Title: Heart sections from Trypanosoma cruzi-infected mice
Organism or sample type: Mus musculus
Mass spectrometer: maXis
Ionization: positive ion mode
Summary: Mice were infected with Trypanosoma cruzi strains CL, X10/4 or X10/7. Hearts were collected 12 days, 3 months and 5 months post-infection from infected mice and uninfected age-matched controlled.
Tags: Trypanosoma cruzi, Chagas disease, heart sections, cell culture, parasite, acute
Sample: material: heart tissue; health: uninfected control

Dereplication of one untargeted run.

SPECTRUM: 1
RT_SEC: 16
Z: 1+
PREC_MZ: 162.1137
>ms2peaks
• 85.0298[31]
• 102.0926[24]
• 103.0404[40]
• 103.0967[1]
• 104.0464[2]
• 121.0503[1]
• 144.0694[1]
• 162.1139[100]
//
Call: The ion is C7H16NO3+. Class: Organonitrogen compounds. Estimated probability 1.00.
Annotated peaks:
85.0298 C4H5O2+ (C3H11NO lost)
102.0926 C5H12NO+ (C2H4O2 lost)
103.0404 C4H7O3+ (C3H9N lost)
162.1139 precursor

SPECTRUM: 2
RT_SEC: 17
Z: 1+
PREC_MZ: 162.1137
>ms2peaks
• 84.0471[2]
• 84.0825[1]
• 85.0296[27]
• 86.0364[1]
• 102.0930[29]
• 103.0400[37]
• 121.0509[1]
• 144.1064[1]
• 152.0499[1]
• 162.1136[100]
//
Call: The ion is C7H16NO3+. Class: Organonitrogen compounds. Estimated probability 1.00.
Annotated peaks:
85.0296 C4H5O2+ (C3H11NO lost)
102.0930 C5H12NO+ (C2H4O2 lost)
103.0400 C4H7O3+ (C3H9N lost)
162.1136 precursor

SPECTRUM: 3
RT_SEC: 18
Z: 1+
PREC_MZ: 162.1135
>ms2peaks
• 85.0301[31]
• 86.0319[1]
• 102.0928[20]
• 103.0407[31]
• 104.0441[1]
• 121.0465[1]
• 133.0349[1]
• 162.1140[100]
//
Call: The ion is C7H16NO3+. Class: Organonitrogen compounds. Estimated probability 1.00.
Annotated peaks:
85.0301 C4H5O2+ (C3H11NO lost)
102.0928 C5H12NO+ (C2H4O2 lost)
103.0407 C4H7O3+ (C3H9N lost)
162.1140 precursor

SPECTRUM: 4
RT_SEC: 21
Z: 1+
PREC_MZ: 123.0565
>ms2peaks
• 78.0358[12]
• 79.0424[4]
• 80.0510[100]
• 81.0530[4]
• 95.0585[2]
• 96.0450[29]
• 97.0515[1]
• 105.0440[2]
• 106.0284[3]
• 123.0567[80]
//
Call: C6H6N2O, seen as [M+H]+; assigned to Nicotinamide, NC(=O)c1cccnc1. Class: Pyridines and derivatives. Estimated probability 0.91.
Annotated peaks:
78.0358 C5H4N+ (CH3NO lost)
80.0510 C5H6N+ (HNCO lost)
96.0450 C5H6NO+ (HCN lost)
123.0567 precursor
Structure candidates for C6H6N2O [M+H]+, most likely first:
91% Nicotinamide, NC(=O)c1cccnc1
9% none of these

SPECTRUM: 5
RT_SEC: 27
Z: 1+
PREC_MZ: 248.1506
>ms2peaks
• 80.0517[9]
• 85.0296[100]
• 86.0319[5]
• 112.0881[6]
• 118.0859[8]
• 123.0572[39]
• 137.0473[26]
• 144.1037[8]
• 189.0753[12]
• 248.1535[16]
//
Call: Level 3: CAR 4:0;O | C11H21NO5 | [M+H]+.
Annotated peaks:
80.0517 C5H6N+ (C6H16O5 lost)
85.0296 C4H5O2+ (C7H17NO3 lost)
118.0859 C5H12NO2+ (C6H10O3 lost)
137.0473 C4H9O5+ (C7H13N lost)
144.1037 C7H14NO2+ (C4H8O3 lost)
248.1535 precursor

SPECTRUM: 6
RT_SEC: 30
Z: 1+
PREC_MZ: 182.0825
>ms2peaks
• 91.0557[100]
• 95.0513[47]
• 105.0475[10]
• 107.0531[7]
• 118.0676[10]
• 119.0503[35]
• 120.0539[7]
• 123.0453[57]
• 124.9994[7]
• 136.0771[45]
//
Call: Neutral formula C9H11NO3 ([M+H]+); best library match Tyrosine, SMILES NC(Cc1ccc(O)cc1)C(=O)O. Belongs to Carboxylic acids and derivatives.
Annotated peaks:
91.0557 C7H7+ benzyl/tropylium
95.0513 C6H7O+ (*c1ccc(O)cc1)
118.0676 C8H8N+ (CH2O2 + H2O lost)
119.0503 C8H7O+ (CH5NO2 lost)
123.0453 C7H7O2+ (C2H5NO lost)
136.0771 C8H10NO+ tyrosine immonium

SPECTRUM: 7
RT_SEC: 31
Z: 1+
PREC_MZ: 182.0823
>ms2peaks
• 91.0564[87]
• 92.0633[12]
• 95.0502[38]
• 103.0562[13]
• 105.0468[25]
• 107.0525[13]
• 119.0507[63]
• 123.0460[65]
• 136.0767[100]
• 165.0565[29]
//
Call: Tentative: Tyrosine (C9H11NO3, [M+H]+), NC(Cc1ccc(O)cc1)C(=O)O, or a close isomer. Compound class: Carboxylic acids and derivatives.
Annotated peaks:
91.0564 C7H7+ (C2H5NO3 lost)
95.0502 C6H7O+ (C3H5NO2 lost)
103.0562 C8H7+ (CH5NO3 lost)
119.0507 C8H7O+ (CH5NO2 lost)
123.0460 C7H7O2+ (C2H5NO lost)
136.0767 C8H10NO+ (CH2O2 lost)
165.0565 C9H9O3+ (NH3 lost)

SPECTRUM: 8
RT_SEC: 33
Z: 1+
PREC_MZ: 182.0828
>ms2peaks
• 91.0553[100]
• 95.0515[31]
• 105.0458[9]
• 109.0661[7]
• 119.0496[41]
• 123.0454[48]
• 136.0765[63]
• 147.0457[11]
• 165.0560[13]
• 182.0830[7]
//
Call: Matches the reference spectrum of Tyrosine. Formula C9H11NO3, ion [M+H]+, structure NC(Cc1ccc(O)cc1)C(=O)O. (Organic acids and derivatives > Carboxylic acids and derivatives).
Annotated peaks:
91.0553 C7H7+ benzyl/tropylium
95.0515 C6H7O+ (*c1ccc(O)cc1)
109.0661 C7H9O+ (*Cc1ccc(O)cc1)
119.0496 C8H7O+ (CH5NO2 lost)
123.0454 C7H7O2+ (C2H5NO lost)
136.0765 C8H10NO+ tyrosine immonium
147.0457 C9H7O2+ (H2O + NH3 lost)
165.0560 C9H9O3+ (NH3 lost)
182.0830 precursor

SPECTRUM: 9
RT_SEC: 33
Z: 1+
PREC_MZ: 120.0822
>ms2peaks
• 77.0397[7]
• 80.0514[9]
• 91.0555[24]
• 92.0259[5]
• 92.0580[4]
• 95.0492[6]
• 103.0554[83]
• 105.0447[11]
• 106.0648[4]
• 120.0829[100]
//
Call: The ion is C8H10N+. Estimated probability 1.00.
Annotated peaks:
77.0397 C6H5+ (C2H5N lost)
80.0514 C5H6N+ (C3H4 lost)
91.0555 C7H7+ (CH3N lost)
103.0554 C8H7+ (NH3 lost)
106.0648 C7H8N+ (CH2 lost)
120.0829 precursor

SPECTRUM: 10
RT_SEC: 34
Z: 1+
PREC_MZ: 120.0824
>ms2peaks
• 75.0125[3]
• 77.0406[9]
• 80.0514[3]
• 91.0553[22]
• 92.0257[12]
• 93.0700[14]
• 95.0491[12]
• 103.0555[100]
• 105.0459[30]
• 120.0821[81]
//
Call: The ion is C8H10N+. Estimated probability 1.00.
Annotated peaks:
77.0406 C6H5+ (C2H5N lost)
91.0553 C7H7+ (CH3N lost)
93.0700 C7H9+ (HCN lost)
103.0555 C8H7+ (NH3 lost)
120.0821 precursor

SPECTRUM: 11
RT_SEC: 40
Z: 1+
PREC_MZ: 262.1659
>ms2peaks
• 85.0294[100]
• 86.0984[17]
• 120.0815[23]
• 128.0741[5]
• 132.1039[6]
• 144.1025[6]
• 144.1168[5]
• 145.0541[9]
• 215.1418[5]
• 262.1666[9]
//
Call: [M+H]+ of CAR 5:0;O, C12H23NO5 (rule-based lipid annotation). The places of the oxygens and of any double bond are not determined.
Annotated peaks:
85.0294 C4H5O2+ (C8H19NO3 lost)
86.0984 C5H12N+ (C7H12O5 lost)
120.0815 C8H10N+ (C4H14O5 lost)
132.1039 C6H14NO2+ (C6H10O3 lost)
144.1025 C7H14NO2+ (C5H10O3 lost)
262.1666 precursor

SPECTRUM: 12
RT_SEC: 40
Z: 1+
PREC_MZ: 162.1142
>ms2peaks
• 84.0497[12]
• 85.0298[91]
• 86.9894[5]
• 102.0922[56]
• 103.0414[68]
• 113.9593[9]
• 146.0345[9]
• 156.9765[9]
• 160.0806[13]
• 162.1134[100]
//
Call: The ion is C7H16NO3+. Estimated probability 1.00.
Annotated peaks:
85.0298 C4H5O2+ (C3H11NO lost)
102.0922 C5H12NO+ (C2H4O2 lost)
103.0414 C4H7O3+ (C3H9N lost)
162.1134 precursor

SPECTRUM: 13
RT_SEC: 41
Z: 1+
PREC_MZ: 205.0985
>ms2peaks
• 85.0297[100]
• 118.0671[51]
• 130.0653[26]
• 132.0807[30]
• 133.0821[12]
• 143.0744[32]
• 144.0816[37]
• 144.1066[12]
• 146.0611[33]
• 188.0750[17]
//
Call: Likely formula C11H12N2O2 ([M+H]+, ion C11H13N2O2+). Estimated probability 0.82.
Annotated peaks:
85.0297 C4H5O2+ (C7H8N2 lost)
118.0671 C8H8N+ (C3H5NO2 lost)
130.0653 C9H8N+ (C2H5NO2 lost)
132.0807 C9H10N+ (C2H3NO2 lost)
144.0816 C10H10N+ (CH3NO2 lost)
146.0611 C9H8NO+ (C2H5NO lost)

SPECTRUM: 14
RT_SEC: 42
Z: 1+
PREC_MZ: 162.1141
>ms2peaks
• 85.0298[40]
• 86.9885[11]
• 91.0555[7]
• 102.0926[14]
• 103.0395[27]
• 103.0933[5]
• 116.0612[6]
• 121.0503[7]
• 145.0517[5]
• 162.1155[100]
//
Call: The ion is C7H16NO3+. Class: Organonitrogen compounds. Estimated probability 1.00.
Annotated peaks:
85.0298 C4H5O2+ (C3H11NO lost)
91.0555 C7H7+ (H9NO3 lost)
102.0926 C5H12NO+ (C2H4O2 lost)
103.0395 C4H7O3+ (C3H9N lost)
162.1155 precursor

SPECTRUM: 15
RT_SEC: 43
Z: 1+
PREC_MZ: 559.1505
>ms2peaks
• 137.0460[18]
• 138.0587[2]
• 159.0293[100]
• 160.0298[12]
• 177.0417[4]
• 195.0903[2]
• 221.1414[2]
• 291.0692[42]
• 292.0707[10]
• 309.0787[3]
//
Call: The ion is C20H24N8NaO10+. Class: Purine nucleosides. Estimated probability 0.99.
Structure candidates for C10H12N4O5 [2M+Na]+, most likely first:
30% Inosine, O=c1nc[nH]c2c1ncn2C1OC(CO)C(O)C1O
70% none of these

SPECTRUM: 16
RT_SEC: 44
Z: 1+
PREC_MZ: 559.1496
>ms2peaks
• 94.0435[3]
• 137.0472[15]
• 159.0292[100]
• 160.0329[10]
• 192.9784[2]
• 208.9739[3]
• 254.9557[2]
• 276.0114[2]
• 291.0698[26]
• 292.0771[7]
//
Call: The ion is C20H24N8NaO10+. Class: Purine nucleosides. Estimated probability 0.99.
Structure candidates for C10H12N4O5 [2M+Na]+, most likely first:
30% Inosine, O=c1nc[nH]c2c1ncn2C1OC(CO)C(O)C1O
70% none of these

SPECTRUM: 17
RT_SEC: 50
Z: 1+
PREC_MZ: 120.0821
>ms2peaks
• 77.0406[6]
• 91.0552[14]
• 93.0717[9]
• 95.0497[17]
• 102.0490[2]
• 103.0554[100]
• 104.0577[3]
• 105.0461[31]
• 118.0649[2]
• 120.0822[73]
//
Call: The ion is C8H10N+. Estimated probability 1.00.
Annotated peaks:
77.0406 C6H5+ (C2H5N lost)
91.0552 C7H7+ (CH3N lost)
93.0717 C7H9+ (HCN lost)
103.0554 C8H7+ (NH3 lost)
120.0822 precursor

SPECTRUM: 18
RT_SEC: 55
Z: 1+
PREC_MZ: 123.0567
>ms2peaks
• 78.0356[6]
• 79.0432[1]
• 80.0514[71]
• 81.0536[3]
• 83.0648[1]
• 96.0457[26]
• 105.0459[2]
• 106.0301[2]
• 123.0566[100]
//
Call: C6H6N2O, seen as [M+H]+; assigned to Nicotinamide, NC(=O)c1cccnc1. Class: Pyridines and derivatives. Estimated probability 0.91.
Annotated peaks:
78.0356 C5H4N+ (CH3NO lost)
80.0514 C5H6N+ (HNCO lost)
96.0457 C5H6NO+ (HCN lost)
123.0566 precursor
Structure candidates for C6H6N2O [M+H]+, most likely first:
91% Nicotinamide, NC(=O)c1cccnc1
9% none of these

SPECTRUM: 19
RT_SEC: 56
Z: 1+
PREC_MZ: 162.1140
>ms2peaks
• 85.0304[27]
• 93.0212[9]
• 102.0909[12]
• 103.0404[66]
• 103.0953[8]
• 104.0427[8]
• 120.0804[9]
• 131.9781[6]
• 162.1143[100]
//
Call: The ion is C7H16NO3+. Class: Organonitrogen compounds. Estimated probability 1.00.
Annotated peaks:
85.0304 C4H5O2+ (C3H11NO lost)
102.0909 C5H12NO+ (C2H4O2 lost)
103.0404 C4H7O3+ (C3H9N lost)
162.1143 precursor

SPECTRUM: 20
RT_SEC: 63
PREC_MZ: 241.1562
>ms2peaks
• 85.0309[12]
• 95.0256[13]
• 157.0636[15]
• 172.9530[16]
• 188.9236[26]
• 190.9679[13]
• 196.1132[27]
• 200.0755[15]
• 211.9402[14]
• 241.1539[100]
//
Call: No confident match or formula.
